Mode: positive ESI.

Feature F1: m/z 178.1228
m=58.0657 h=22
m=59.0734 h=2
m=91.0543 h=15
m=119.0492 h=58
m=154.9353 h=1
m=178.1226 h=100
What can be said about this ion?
Composition C11H16NO+; not identified further. Likely class: Benzene and substituted derivatives. Estimated probability 1.00. Retention 0.3 min.
Fragment ions: 58.0657: C3H8N+; 91.0543: C7H7+ loss of C4H9NO; 119.0492: C8H7O+ loss of C3H9N; 178.1226: C11H16NO+ (precursor)
Possible structures for C11H16NO [M]+ (probability): (3-formylphenyl)methyl-trimethylazanium, C[N+](C)(C)Cc1cccc(C=O)c1: 0.34; (2-formylphenyl)methyl-trimethylazanium, C[N+](C)(C)Cc1ccccc1C=O: 0.27; trimethyl(phenacyl)azanium, C[N+](C)(C)CC(=O)c1ccccc1: 0.16; (4-formylphenyl)methyl-trimethylazanium, C[N+](C)(C)Cc1ccc(C=O)cc1: 0.04; not listed: 0.19

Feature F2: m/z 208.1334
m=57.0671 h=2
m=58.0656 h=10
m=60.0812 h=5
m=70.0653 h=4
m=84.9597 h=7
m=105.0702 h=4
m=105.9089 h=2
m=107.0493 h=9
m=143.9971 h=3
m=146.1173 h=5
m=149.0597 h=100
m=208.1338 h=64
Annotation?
Composition C12H18NO2+; not identified further. Estimated probability 1.00. Retention 0.3 min.
Fragment ions: 58.0656: C3H8N+; 60.0812: C3H10N+; 107.0493: C7H7O+; 149.0597: C9H9O2+ loss of C3H9N; 208.1338: C12H18NO2+ (precursor)

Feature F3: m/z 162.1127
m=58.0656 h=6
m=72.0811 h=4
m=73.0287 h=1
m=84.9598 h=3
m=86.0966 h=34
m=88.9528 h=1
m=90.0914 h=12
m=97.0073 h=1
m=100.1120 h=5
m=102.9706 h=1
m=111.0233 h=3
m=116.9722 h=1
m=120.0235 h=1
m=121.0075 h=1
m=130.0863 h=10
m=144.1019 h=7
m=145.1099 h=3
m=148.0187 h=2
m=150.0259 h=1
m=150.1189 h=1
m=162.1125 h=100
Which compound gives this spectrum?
Composition C7H16NO3+; not identified further. Estimated probability 1.00. Retention 0.3 min.
Fragment ions: 58.0656: C3H8N+; 72.0811: C4H10N+ loss of C3H6O3; 86.0966: C5H12N+ loss of C2H4O3; 90.0914: C4H12NO+ loss of C3H4O2; 100.1120: C6H14N+ loss of CH2O3; 130.0863: C6H12NO2+ loss of CH4O; 144.1019: C7H14NO2+ loss of H2O; 162.1125: C7H16NO3+ (precursor)

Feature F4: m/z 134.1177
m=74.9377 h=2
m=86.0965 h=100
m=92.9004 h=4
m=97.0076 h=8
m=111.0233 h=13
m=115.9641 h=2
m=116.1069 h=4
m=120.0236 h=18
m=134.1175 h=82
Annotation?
Composition C6H16NO2+; not identified further. Estimated probability 0.97. Retention 0.3 min.
Fragment ions: 86.0965: C5H12N+ loss of CH4O2; 134.1175: C6H16NO2+ (precursor)

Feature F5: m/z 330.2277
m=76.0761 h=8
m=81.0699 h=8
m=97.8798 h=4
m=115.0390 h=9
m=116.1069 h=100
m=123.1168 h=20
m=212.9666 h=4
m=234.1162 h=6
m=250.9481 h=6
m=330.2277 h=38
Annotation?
Likely formula C17H31NO5 ([M+H]+, ion C17H32NO5+). Likely class: Fatty Acyls. Estimated probability 0.95. Retention 2.6 min.
Fragment ions: 76.0761: C3H10NO+; 81.0699: C6H9+; 115.0390: C5H7O3+; 116.1069: C6H14NO+; 123.1168: C9H15+; 330.2277: C17H32NO5+ (precursor)
Possible structures for C17H31NO5 [M+H]+ (probability): COCCN1C(C)(C)CC(OC(=O)CCCC(=O)O)CC1(C)C (in silico): 0.09; COCCN1C(C)(C)CC(OC(=O)CCC(=O)OC)CC1(C)C (in silico): 0.06; not listed: 0.85

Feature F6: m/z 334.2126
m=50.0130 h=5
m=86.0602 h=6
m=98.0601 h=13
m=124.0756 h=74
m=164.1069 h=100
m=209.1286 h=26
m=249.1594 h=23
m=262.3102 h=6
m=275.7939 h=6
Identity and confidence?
Likely formula C18H27N3O3 ([M+H]+, ion C18H28N3O3+). Estimated probability 0.92. Retention 2.6 min.
Fragment ions: 86.0602: C4H8NO+; 98.0601: C5H8NO+; 124.0756: C7H10NO+; 164.1069: C10H14NO+; 209.1286: C11H17N2O2+; 249.1594: C14H21N2O2+ loss of C4H7NO
Possible structures for C18H27N3O3 [M+H]+ (probability): O=C1CCCN1C=CCC(CCN1CCCC1=O)N1CCCC1=O (in silico): 0.07; O=C1CCCN1C1CC(N2CCCC2=O)CC(N2CCCC2=O)C1 (in silico): 0.03; not listed: 0.90

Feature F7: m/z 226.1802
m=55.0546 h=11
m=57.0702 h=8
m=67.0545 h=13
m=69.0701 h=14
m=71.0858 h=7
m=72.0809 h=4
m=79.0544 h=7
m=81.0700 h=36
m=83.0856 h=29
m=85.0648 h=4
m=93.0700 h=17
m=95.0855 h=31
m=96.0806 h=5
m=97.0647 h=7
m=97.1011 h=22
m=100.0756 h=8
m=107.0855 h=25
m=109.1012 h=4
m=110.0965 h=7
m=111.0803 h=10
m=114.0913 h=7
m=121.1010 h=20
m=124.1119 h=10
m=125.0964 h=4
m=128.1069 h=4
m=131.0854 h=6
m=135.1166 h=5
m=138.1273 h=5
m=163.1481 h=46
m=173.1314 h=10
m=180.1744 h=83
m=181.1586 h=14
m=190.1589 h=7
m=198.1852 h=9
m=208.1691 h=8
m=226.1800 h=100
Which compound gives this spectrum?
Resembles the [M+H-H2O]+ spectrum of FA 13:1;O2 (m/z 227.1642); the precursor differs by +HN -O. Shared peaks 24, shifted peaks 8. Ion formula C13H24NO2+. Most simply O replaced by NH (such as acid to amide), position undetermined. The scaffold is a hypothesis. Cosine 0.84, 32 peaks. Retention 4.4 min.
Fragment ions: 55.0546: C4H7+; 57.0702: C4H9+; 67.0545: C5H7+; 69.0701: C5H9+; 71.0858: C5H11+; 72.0809: C4H10N+; 79.0544: C6H7+; 81.0700: C6H9+; 83.0856: C6H11+; 85.0648: C5H9O+; 93.0700: C7H9+; 95.0855: C7H11+; 96.0806: C6H10N+; 97.0647: C6H9O+; 97.1011: C7H13+; 100.0756: C5H10NO+; 107.0855: C8H11+; 109.1012: C8H13+; 110.0965: C7H12N+; 111.0803: C7H11O+; 114.0913: C6H12NO+; 121.1010: C9H13+; 124.1119: C8H14N+; 125.0964: C8H13O+; 128.1069: C7H14NO+ loss of C6H10O; 135.1166: C10H15+ loss of C3H9NO2; 138.1273: C9H16N+ loss of C4H8O2; 163.1481: C12H19+ loss of CH5NO2; 180.1744: C12H22N+ loss of CH2O2; 181.1586: C12H21O+ loss of CH3NO; 226.1800: C13H24NO2+ (precursor)

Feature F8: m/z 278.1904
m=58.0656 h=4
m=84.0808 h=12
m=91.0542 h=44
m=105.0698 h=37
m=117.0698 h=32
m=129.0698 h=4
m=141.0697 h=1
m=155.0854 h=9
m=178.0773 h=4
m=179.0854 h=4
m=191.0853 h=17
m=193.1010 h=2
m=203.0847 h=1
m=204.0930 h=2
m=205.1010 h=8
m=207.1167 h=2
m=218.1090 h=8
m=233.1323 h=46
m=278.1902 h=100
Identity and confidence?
C20H23N, seen as [M+H]+. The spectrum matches Amitriptyline, CN(C)CCC=C1c2ccccc2CCc2ccccc21 (MSI level 2). (Dibenzocycloheptenes). Retention 4.4 min.
Fragment ions: 58.0656: C3H8N+ dimethyliminium; 84.0808: C5H10N+; 91.0542: C7H7+ benzyl/tropylium; 105.0698: C8H9+; 117.0698: C9H9+; 129.0698: C10H9+; 141.0697: C11H9+; 155.0854: C12H11+; 179.0854: C14H11+ loss of C6H13N; 191.0853: C15H11+ loss of C5H13N; 193.1010: C15H13+ loss of C5H11N; 205.1010: C16H13+ loss of C4H11N; 207.1167: C16H15+ loss of C4H9N; 218.1090: C17H14+•; 233.1323: C18H17+ loss of C2H7N; 278.1902: C20H24N+ (precursor)

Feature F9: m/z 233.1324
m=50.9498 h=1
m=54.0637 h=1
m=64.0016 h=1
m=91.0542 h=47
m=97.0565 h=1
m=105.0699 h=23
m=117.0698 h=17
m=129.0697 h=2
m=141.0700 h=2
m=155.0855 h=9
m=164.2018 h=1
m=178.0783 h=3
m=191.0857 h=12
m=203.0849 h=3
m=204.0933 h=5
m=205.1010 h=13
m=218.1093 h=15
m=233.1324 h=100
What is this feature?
Composition C18H17+; not identified further. Estimated probability 1.00. Retention 4.4 min.
Fragment ions: 91.0542: C7H7+; 105.0699: C8H9+; 117.0698: C9H9+; 129.0697: C10H9+; 155.0855: C12H11+ loss of C6H6; 191.0857: C15H11+ loss of C3H6; 203.0849: C16H11+ loss of C2H6; 204.0933: C16H12+•; 205.1010: C16H13+ loss of C2H4; 218.1093: C17H14+•; 233.1324: C18H17+ (precursor)

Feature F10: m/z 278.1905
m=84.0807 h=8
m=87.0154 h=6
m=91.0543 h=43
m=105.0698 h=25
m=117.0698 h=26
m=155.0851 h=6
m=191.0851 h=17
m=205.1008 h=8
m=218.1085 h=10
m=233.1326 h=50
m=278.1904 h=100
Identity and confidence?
Level 2: Amitriptyline | C20H23N | [M+H]+ | CN(C)CCC=C1c2ccccc2CCc2ccccc21. (Benzenoids / Dibenzocycloheptenes). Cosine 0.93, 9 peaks. Retention 4.8 min.
Fragment ions: 84.0807: C5H10N+; 91.0543: C7H7+ benzyl/tropylium; 105.0698: C8H9+; 117.0698: C9H9+; 155.0851: C12H11+; 191.0851: C15H11+ loss of C5H13N; 205.1008: C16H13+ loss of C4H11N; 218.1085: C17H14+•; 233.1326: C18H17+ loss of C2H7N; 278.1904: C20H24N+ (precursor)

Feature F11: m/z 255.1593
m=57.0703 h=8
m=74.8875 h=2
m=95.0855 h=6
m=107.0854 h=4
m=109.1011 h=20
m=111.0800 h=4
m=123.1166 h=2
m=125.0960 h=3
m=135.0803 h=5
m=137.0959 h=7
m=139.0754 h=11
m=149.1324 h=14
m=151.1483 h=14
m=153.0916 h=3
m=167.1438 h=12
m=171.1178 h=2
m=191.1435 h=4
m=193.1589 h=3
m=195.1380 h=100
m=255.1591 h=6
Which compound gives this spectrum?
Likely formula C14H22O4 ([M+H]+, ion C14H23O4+). Estimated probability 0.91. Retention 4.8 min.
Fragment ions: 57.0703: C4H9+; 95.0855: C7H11+; 109.1011: C8H13+; 135.0803: C9H11O+; 137.0959: C9H13O+; 139.0754: C8H11O2+; 149.1324: C11H17+; 151.1483: C11H19+; 167.1438: C11H19O+ loss of C3H4O3; 191.1435: C13H19O+ loss of CH2O2 + H2O; 195.1380: C12H19O2+ loss of C2H4O2; 255.1591: C14H23O4+ (precursor)

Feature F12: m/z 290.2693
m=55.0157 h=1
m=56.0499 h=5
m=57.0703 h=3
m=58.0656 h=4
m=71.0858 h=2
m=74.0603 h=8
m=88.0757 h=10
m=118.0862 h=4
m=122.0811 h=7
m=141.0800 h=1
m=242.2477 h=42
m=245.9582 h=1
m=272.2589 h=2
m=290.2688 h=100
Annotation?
Likely formula C16H35NO3 ([M+H]+, ion C16H36NO3+). Likely class: Organonitrogen compounds. Estimated probability 0.90. Retention 5.1 min.
Fragment ions: 56.0499: C3H6N+; 57.0703: C4H9+; 58.0656: C3H8N+; 71.0858: C5H11+; 74.0603: C3H8NO+; 88.0757: C4H10NO+; 118.0862: C5H12NO2+; 122.0811: C4H12NO3+; 242.2477: C15H32NO+ loss of CH4O2; 272.2589: C16H34NO2+ loss of H2O; 290.2688: C16H36NO3+ (precursor)
Possible structures for C16H35NO3 [M+H]+ (probability): N,N-bis(2-hydroxyethyl)dodecan-1-amine oxide, CCCCCCCCCCCC[N+]([O-])(CCO)CCO: 0.49; not listed: 0.51

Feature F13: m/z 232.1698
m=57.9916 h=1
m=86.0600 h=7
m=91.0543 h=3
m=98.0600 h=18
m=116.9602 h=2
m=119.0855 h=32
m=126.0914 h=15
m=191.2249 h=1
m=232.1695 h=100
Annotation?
Likely formula C15H21NO ([M+H]+, ion C15H22NO+). Likely class: Benzene and substituted derivatives. Estimated probability 0.97. Retention 5.1 min.
Fragment ions: 86.0600: C4H8NO+; 91.0543: C7H7+; 98.0600: C5H8NO+; 119.0855: C9H11+; 126.0914: C7H12NO+; 232.1695: C15H22NO+ (precursor)

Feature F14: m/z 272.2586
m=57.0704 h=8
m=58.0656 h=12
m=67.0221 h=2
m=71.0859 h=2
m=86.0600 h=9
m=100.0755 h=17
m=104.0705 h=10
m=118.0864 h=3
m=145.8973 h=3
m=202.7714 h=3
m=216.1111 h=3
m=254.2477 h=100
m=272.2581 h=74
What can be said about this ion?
Likely formula C16H33NO2 ([M+H]+, ion C16H34NO2+). Estimated probability 0.79. Retention 5.2 min.
Fragment ions: 57.0704: C4H9+; 58.0656: C3H8N+; 86.0600: C4H8NO+; 100.0755: C5H10NO+; 104.0705: C4H10NO2+; 254.2477: C16H32NO+ loss of H2O; 272.2581: C16H34NO2+ (precursor)
Possible structures for C16H33NO2 [M+H]+ (probability): CCCCCCCCCCCCN1CCOC(O)C1 (in silico): 0.11; not listed: 0.89

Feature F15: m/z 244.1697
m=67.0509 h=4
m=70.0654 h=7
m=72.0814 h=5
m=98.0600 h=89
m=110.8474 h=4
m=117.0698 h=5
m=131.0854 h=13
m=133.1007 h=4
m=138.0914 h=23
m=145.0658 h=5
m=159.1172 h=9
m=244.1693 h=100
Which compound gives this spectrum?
Ion formula probably C16H22NO+. Estimated probability 0.88. Retention 5.3 min.
Fragment ions: 70.0654: C4H8N+; 72.0814: C4H10N+; 98.0600: C5H8NO+; 117.0698: C9H9+; 131.0854: C10H11+; 133.1007: C10H13+; 138.0914: C8H12NO+; 159.1172: C12H15+ loss of C4H7NO; 244.1693: C16H22NO+ (precursor)

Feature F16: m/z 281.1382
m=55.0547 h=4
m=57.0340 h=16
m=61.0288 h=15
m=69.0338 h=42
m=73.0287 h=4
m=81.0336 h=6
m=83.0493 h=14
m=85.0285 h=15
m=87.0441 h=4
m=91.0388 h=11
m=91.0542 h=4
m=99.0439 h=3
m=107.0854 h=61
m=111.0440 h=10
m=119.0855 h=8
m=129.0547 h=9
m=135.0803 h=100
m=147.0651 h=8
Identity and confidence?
Composition C15H21O5+; not identified further. Estimated probability 1.00. Retention 5.5 min.
Fragment ions: 55.0547: C4H7+; 57.0340: C3H5O+; 61.0288: C2H5O2+; 69.0338: C4H5O+; 73.0287: C3H5O2+; 81.0336: C5H5O+; 83.0493: C5H7O+; 85.0285: C4H5O2+; 91.0388: C3H7O3+; 107.0854: C8H11+; 111.0440: C6H7O2+; 119.0855: C9H11+; 129.0547: C6H9O3+; 135.0803: C9H11O+; 147.0651: C6H11O4+
Possible structures for C15H22O6 [M+H-H2O]+ (probability): Cc1ccc(C2OC(CO)C(O)C(C(O)CO)O2)cc1C: 0.27; Cc1ccc(C2OCC(O)C(C(O)C(O)CO)O2)cc1C: 0.09; Cc1ccc(C2OCC(O)C(C(O)C(O)CO)O2)c(C)c1: 0.07; not listed: 0.57

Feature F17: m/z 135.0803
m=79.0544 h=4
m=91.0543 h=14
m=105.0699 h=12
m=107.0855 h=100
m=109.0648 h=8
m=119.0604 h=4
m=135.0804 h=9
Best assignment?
Composition C9H11O+; not identified further. Likely class: Benzene and substituted derivatives. Estimated probability 1.00. Retention 5.6 min.
Fragment ions: 79.0544: C6H7+ loss of C3H4O; 91.0543: C7H7+ loss of C2H4O; 105.0699: C8H9+ loss of CH2O; 107.0855: C8H11+ loss of CO; 109.0648: C7H9O+ loss of C2H2; 135.0804: C9H11O+ (precursor)

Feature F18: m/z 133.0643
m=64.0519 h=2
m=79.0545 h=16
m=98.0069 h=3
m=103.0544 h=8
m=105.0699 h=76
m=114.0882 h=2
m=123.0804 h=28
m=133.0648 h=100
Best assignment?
Composition C9H9O+; not identified further. Likely class: Benzene and substituted derivatives. Estimated probability 1.00. Retention 5.6 min.
Fragment ions: 79.0545: C6H7+ loss of C3H2O; 103.0544: C8H7+ loss of CH2O; 105.0699: C8H9+ loss of CO; 133.0648: C9H9O+ (precursor)

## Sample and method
Source given for the study: environmental samples
Acquired on: Q Exactive
Sample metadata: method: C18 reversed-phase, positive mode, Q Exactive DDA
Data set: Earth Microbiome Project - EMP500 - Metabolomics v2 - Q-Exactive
